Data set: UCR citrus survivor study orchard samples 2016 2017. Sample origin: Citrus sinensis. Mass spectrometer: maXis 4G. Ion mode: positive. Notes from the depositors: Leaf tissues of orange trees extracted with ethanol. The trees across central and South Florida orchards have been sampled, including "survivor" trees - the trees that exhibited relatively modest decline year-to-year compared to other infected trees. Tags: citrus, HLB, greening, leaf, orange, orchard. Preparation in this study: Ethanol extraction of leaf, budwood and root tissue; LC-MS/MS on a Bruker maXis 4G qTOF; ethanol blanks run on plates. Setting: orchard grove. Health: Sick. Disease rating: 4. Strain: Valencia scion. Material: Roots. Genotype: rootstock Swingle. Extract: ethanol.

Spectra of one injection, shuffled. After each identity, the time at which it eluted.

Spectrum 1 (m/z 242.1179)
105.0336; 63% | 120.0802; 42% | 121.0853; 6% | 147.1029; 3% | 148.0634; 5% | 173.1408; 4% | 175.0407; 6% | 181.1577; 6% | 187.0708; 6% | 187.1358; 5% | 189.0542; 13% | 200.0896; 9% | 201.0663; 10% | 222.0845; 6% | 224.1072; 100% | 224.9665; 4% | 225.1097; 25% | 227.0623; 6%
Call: C15H16NO2+; most likely C15H15NO2 as [M+H]+. No structure assigned. Confidence 0.97. tR 192 s.
Chance of each structure for C15H15NO2 [M+H]+: Mefenamic acid, Cc1cccc(Nc2ccccc2C(=O)O)c1C: 0.43 | Benzamide, N-[(2S)-2-hydroxy-2-phenylethyl]-, O=C(NCC(O)c1ccccc1)c1ccccc1: 0.04 | something else: 0.53
Peak assignments: 224.1072 C15H14NO+ loss of H2O | 120.0802 C8H10N+ | 105.0336 C7H5O+

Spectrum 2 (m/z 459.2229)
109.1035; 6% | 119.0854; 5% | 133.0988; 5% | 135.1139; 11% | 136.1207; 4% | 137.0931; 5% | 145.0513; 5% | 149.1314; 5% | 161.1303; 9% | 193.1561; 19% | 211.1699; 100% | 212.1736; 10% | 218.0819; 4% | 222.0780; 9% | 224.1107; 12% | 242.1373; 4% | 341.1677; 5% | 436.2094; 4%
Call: C22H35O10+; most likely C22H34O10 as [M+H]+. No structure assigned. Confidence 0.96. tR 197 s.
Chance of each structure for C22H34O10 [M+H]+: CC1=CC(=O)CC(C)(C)C1CCC(C)OC1OC(COC(=O)CC(=O)O)C(O)C(O)C1O: 0.29 | something else: 0.71
Peak assignments: 211.1699 C13H23O2+ | 119.0854 C9H11+

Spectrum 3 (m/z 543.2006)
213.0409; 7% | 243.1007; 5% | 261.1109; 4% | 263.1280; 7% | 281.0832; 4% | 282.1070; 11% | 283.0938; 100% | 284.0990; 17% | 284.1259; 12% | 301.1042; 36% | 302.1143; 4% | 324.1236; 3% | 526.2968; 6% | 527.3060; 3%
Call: Ion formula C30H32NaO8+; adduct and structure open. Confidence 0.94. tR 240 s.
Peak assignments: 301.1042 C15H18NaO5+ | 284.1259 C14H20O6+• | 283.0938 C15H16NaO4+ | 263.1280 C15H19O4+ | 261.1109 C13H18NaO4+

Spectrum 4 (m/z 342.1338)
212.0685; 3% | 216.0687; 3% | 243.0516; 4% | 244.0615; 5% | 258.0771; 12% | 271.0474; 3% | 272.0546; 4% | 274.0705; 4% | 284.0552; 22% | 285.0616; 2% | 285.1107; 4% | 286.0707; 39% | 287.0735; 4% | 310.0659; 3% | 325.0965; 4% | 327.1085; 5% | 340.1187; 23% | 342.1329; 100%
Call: C19H20NO5+; most likely C19H19NO5 as [M+H]+. No structure assigned. Confidence 0.93. tR 308 s.
Peak assignments: 342.1329 C19H20NO5+ precursor | 286.0707 C15H12NO5+ loss of C4H8 | 284.0552 C15H10NO5+ loss of C4H10 | 274.0705 C14H12NO5+ loss of C5H8 | 258.0771 C14H12NO4+ loss of C5H8O | 244.0615 C13H10NO4+ loss of C6H10O

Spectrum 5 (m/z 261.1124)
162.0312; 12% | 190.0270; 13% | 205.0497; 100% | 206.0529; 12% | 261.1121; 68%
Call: Ion formula C15H17O4+; adduct and structure open. Confidence 1.00. tR 308 s.
Peak assignments: 261.1121 C15H17O4+ precursor | 205.0497 C11H9O4+ loss of C4H8 | 190.0270 C10H6O4+• | 162.0312 C9H6O3+•

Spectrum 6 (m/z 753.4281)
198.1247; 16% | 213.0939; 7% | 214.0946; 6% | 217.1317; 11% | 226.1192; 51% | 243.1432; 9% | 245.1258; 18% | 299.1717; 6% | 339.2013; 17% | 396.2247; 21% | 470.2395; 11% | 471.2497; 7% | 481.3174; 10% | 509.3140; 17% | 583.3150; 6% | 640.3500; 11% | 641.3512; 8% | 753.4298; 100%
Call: C38H57N8O8+; most likely C38H56N8O8 as [M+H]+. No structure assigned. Confidence 0.92. tR 274 s.
Peak assignments: 753.4298 C38H57N8O8+ precursor | 640.3500 C37H46N5O5+ | 470.2395 C24H32N5O5+ | 396.2247 C18H30N5O5+ | 339.2013 C15H31O8+ | 299.1717 C13H23N4O4+ | 245.1258 C10H13N8+ | 243.1432 C8H17N7O2+• | 226.1192 C10H16N3O3+ | 214.0946 C7H12N5O3+ | 198.1247 C9H16N3O2+

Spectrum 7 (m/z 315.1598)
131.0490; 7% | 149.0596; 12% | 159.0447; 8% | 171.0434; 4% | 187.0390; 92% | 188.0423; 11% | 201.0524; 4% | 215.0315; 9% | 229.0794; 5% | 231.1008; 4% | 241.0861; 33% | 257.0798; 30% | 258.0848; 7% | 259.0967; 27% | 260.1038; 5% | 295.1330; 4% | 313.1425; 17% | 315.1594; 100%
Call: C19H23O4+; most likely C19H22O4 as [M+H]+. No structure assigned. Confidence 0.94. tR 342 s.
Peak assignments: 315.1594 C19H23O4+ precursor | 259.0967 C15H15O4+ loss of C4H8 | 241.0861 C15H13O3+ loss of C4H10O | 187.0390 C11H7O3+ | 171.0434 C11H7O2+ | 159.0447 C10H7O2+ | 149.0596 C9H9O2+ | 131.0490 C9H7O+

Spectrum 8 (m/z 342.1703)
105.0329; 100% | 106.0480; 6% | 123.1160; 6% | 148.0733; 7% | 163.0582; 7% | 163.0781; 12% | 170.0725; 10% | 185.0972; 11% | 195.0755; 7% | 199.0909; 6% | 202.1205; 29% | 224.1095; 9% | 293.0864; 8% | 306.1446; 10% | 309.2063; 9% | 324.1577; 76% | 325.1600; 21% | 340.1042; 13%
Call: Ion formula C20H24NO4+; adduct and structure open. Confidence 1.00. tR 274 s.
Peak assignments: 185.0972 C13H13O+ | 170.0725 C12H10O+• | 105.0329 C7H5O+

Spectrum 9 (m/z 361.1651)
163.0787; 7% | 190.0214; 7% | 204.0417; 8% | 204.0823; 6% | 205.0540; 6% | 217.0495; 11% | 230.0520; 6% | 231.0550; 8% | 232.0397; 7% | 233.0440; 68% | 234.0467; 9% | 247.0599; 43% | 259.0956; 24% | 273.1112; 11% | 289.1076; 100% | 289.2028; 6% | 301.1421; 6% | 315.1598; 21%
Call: C20H25O6+; most likely C20H24O6 as [M+H]+. No structure assigned. Confidence 0.91. tR 302 s.
Peak assignments: 315.1598 C19H23O4+ loss of CH2O2 | 289.1076 C16H17O5+ loss of C4H8O | 247.0599 C13H11O5+ | 233.0440 C12H9O5+ | 217.0495 C12H9O4+

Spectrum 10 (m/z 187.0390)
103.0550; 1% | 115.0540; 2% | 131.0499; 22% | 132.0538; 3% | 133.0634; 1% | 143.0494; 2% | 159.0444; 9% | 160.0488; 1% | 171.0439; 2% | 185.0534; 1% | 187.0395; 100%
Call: C11H7O3+; most likely C11H6O3 as [M+H]+. No structure assigned. Likely class: Coumarins and derivatives. Confidence 0.96. tR 330 s.
Peak assignments: 187.0395 C11H7O3+ precursor | 159.0444 C10H7O2+ loss of CO | 143.0494 C10H7O+ loss of CO2 | 131.0499 C9H7O+ loss of C2O2 | 115.0540 C9H7+ loss of C2O3

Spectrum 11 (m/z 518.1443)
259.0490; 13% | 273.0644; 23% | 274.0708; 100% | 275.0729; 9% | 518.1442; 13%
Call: Ion formula C28H24NO9+; adduct and structure open. Confidence 0.98. tR 311 s.
Peak assignments: 518.1442 C28H24NO9+ precursor | 274.0708 C14H12NO5+ | 273.0644 C14H11NO5+•

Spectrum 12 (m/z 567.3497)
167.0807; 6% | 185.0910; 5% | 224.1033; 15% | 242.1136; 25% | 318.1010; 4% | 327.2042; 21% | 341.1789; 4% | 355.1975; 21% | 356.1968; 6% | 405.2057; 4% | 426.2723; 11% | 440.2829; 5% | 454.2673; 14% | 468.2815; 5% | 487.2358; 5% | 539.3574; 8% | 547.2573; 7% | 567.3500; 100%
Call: C27H47N6O7+; most likely C27H46N6O7 as [M+H]+. No structure assigned. Confidence 0.95. tR 225 s.
Chance of each structure for C27H46N6O7 [M+H]+: Cyclo(glycylleucylvalylleucylprolylseryl), CC(C)CC1N=C(O)C(C(C)C)N=C(O)C(CC(C)C)N=C(O)CN=C(O)C(CO)N=C(O)C2CCCN2C1=O: 0.09 | CCC(C)C1NC(=O)CNC(=O)C(CO)NC(=O)C2CCCN2C(=O)C(C(C)CC)NC(=O)C(C(C)C)NC1=O (in silico): 0.06 | something else: 0.85
Peak assignments: 567.3500 C27H47N6O7+ precursor | 539.3574 C26H47N6O6+ loss of CO | 468.2815 C22H38N5O6+ loss of C5H9NO | 454.2673 C21H36N5O6+ | 426.2723 C20H36N5O5+ | 405.2057 C24H27N3O3+• | 355.1975 C16H27N4O5+ | 341.1789 C10H25N6O7+ | 327.2042 C17H29NO5+• | 242.1136 C10H16N3O4+ | 224.1033 C10H14N3O3+ | 185.0910 C6H11N5O2+• | 167.0807 C6H9N5O+•

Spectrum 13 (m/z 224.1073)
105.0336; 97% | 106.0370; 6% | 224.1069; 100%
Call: Ion formula C15H14NO+; adduct and structure open. Confidence 1.00. tR 286 s.
Peak assignments: 224.1069 C15H14NO+ precursor | 105.0336 C7H5O+

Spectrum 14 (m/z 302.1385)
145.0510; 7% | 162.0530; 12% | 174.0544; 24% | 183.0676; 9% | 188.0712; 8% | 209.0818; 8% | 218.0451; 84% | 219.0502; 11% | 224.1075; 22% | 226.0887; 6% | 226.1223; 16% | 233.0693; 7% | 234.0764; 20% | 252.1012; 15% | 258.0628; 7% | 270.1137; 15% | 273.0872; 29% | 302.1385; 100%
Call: C17H20NO4+; most likely C17H19NO4 as [M+H]+. No structure assigned. Confidence 0.98. tR 200 s.
Peak assignments: 302.1385 C17H20NO4+ precursor | 270.1137 C16H16NO3+ loss of CH4O | 234.0764 C12H12NO4+ loss of C5H8 | 226.1223 C15H16NO+ loss of C2H4O3 | 224.1075 C15H14NO+ loss of C2H6O3 | 218.0451 C11H8NO4+ loss of C6H12 | 209.0818 C11H13O4+ loss of C6H7N | 188.0712 C11H10NO2+ | 183.0676 C12H9NO+• | 174.0544 C10H8NO2+

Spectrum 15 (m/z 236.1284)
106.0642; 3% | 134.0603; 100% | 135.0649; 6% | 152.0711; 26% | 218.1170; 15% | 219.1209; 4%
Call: C13H18NO3+; most likely C13H17NO3 as [M+H]+. No structure assigned. Confidence 1.00. tR 309 s.
Chance of each structure for C13H17NO3 [M+H]+: 2-[methyl(pentanoyl)amino]benzoic acid, CCCCC(=O)N(C)c1ccccc1C(=O)O: 0.08 | 2-[methyl(3-methylbutanoyl)amino]benzoic acid, CC(C)CC(=O)N(C)c1ccccc1C(=O)O: 0.07 | something else: 0.85
Peak assignments: 218.1170 C13H16NO2+ loss of H2O | 152.0711 C8H10NO2+ loss of C5H8O | 134.0603 C8H8NO+

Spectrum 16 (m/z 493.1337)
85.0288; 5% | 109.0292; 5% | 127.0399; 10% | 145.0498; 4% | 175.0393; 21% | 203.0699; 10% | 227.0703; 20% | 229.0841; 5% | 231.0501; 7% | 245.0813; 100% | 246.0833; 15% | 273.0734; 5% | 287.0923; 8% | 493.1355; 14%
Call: Ion formula C23H25O12+; adduct and structure open. Confidence 0.99. tR 178 s.
Peak assignments: 493.1355 C23H25O12+ precursor | 287.0923 C16H15O5+ | 245.0813 C14H13O4+ | 231.0501 C9H11O7+ | 227.0703 C14H11O3+ | 203.0699 C12H11O3+ | 175.0393 C10H7O3+ | 127.0399 C6H7O3+ | 109.0292 C6H5O2+ | 85.0288 C4H5O2+

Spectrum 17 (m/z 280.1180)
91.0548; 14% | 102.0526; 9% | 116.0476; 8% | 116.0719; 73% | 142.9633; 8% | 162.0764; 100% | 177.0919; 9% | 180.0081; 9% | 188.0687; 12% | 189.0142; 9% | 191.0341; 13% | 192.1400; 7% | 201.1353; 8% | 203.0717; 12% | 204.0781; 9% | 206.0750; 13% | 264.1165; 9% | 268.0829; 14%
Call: C14H18NO5+; most likely C14H17NO5 as [M+H]+. No structure assigned. Confidence 0.95. tR 181 s.
Peak assignments: 191.0341 C10H7O4+ loss of C4H11NO | 177.0919 C11H13O2+ | 162.0764 C6H12NO4+ | 91.0548 C7H7+

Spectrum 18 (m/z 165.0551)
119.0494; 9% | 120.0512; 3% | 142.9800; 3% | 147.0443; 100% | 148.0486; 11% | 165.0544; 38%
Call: Ion formula C9H9O3+; adduct and structure open. Likely class: Cinnamic acids and derivatives. Confidence 1.00. tR 182 s.
Peak assignments: 165.0544 C9H9O3+ precursor | 147.0443 C9H7O2+ loss of H2O | 119.0494 C8H7O+ loss of CH2O2

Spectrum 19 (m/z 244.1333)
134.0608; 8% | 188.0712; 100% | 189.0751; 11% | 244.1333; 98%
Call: C15H18NO2+; most likely C15H17NO2 as [M+H]+. No structure assigned. Likely class: Quinolines and derivatives. Confidence 0.99. tR 293 s.
Chance of each structure for C15H17NO2 [M+H]+: Cn1c(=O)c2c(c3ccccc31)OC(C)(C)CC2: 0.20 | something else: 0.80
Peak assignments: 244.1333 C15H18NO2+ precursor | 188.0712 C11H10NO2+ loss of C4H8 | 134.0608 C8H8NO+

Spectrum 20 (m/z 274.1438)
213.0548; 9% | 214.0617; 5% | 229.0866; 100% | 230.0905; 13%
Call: Ion formula C16H20NO3+; adduct and structure open. Confidence 0.93. tR 324 s.
Peak assignments: 229.0866 C14H13O3+ loss of C2H7N

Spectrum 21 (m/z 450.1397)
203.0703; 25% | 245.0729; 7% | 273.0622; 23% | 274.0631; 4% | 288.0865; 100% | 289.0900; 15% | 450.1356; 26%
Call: C21H24NO10+; most likely C21H23NO10 as [M+H]+. No structure assigned. Confidence 0.90. tR 214 s.
Peak assignments: 450.1356 C21H24NO10+ precursor | 288.0865 C15H14NO5+ | 203.0703 C12H11O3+

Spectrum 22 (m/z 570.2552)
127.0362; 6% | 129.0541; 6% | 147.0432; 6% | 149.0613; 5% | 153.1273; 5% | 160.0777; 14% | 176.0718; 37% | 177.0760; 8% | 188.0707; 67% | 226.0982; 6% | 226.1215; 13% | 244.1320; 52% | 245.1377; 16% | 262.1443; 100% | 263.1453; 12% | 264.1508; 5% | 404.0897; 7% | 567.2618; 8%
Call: C27H40NO12+; most likely C27H39NO12 as [M+H]+. No structure assigned. Confidence 0.92. tR 206 s.
Peak assignments: 262.1443 C15H20NO3+ | 188.0707 C11H10NO2+ | 176.0718 C10H10NO2+ | 153.1273 C10H17O+ | 129.0541 C6H9O3+

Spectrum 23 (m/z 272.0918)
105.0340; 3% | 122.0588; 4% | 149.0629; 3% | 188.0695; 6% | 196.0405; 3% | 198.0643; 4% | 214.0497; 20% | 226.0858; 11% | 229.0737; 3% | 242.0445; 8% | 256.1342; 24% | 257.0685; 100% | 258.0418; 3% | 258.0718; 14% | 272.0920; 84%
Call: C15H14NO4+; most likely C15H13NO4 as [M+H]+. No structure assigned. Confidence 0.94. tR 265 s.
Peak assignments: 272.0920 C15H14NO4+ precursor | 257.0685 C14H11NO4+• | 242.0445 C13H8NO4+ loss of C2H6 | 226.0858 C14H12NO2+ loss of CH2O2 | 214.0497 C12H8NO3+ loss of C3H6O

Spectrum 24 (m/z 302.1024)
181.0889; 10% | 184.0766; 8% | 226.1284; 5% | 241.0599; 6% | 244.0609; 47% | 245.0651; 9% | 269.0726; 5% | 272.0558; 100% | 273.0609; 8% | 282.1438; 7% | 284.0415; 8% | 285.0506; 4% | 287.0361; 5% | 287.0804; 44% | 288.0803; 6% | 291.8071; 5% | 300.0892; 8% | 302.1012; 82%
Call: C16H16NO5+; most likely C16H15NO5 as [M+H]+. No structure assigned. Likely class: Quinolines and derivatives. Confidence 0.97. tR 286 s.
Chance of each structure for C16H15NO5 [M+H]+: Citrusinine I, COc1cc(O)c2c(=O)c3cccc(O)c3n(C)c2c1OC: 0.24 | Citpressine I, COc1cc(O)c2c(=O)c3ccc(O)c(OC)c3n(C)c2c1: 0.12 | 1,5-dihydroxy-2,3-dimethoxy-10-methyl-9-acridone, COc1cc2c(c(O)c1OC)c(=O)c1cccc(O)c1n2C: 0.04 | something else: 0.60
Peak assignments: 302.1012 C16H16NO5+ precursor | 272.0558 C14H10NO5+ loss of C2H6 | 244.0609 C13H10NO4+ loss of C3H6O | 184.0766 C12H10NO+

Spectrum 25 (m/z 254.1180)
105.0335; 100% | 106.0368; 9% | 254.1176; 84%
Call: Ion formula C16H16NO2+; adduct and structure open. Confidence 0.98. tR 269 s.
Peak assignments: 254.1176 C16H16NO2+ precursor | 105.0335 C7H5O+

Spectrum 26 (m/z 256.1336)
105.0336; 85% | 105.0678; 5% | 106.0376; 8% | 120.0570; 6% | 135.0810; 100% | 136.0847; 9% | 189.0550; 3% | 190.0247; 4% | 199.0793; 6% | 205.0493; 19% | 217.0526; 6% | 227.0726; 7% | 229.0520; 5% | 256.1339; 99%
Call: Ion formula C16H18NO2+; adduct and structure open. Confidence 1.00. tR 281 s.
Peak assignments: 256.1339 C16H18NO2+ precursor | 135.0810 C9H11O+ | 105.0336 C7H5O+

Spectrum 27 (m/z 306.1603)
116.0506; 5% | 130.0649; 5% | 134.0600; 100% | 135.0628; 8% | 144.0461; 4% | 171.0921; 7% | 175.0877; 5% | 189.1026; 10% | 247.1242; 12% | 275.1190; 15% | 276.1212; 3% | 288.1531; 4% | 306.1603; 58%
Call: C19H20N3O+; most likely C19H19N3O as [M+H]+. No structure assigned. Confidence 1.00. tR 289 s.
Peak assignments: 306.1603 C19H20N3O+ precursor | 275.1190 C18H15N2O+ loss of CH5N | 247.1242 C17H15N2+ loss of C2H5NO | 189.1026 C11H13N2O+ | 175.0877 C10H11N2O+ | 171.0921 C11H11N2+ | 134.0600 C8H8NO+ | 130.0649 C9H8N+ | 116.0506 C8H6N+

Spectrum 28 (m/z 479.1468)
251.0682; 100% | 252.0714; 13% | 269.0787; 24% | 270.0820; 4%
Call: Ion formula C28H24NaO6+; adduct and structure open. Confidence 0.99. tR 324 s.
Peak assignments: 269.0787 C14H14NaO4+ | 251.0682 C14H12NaO3+
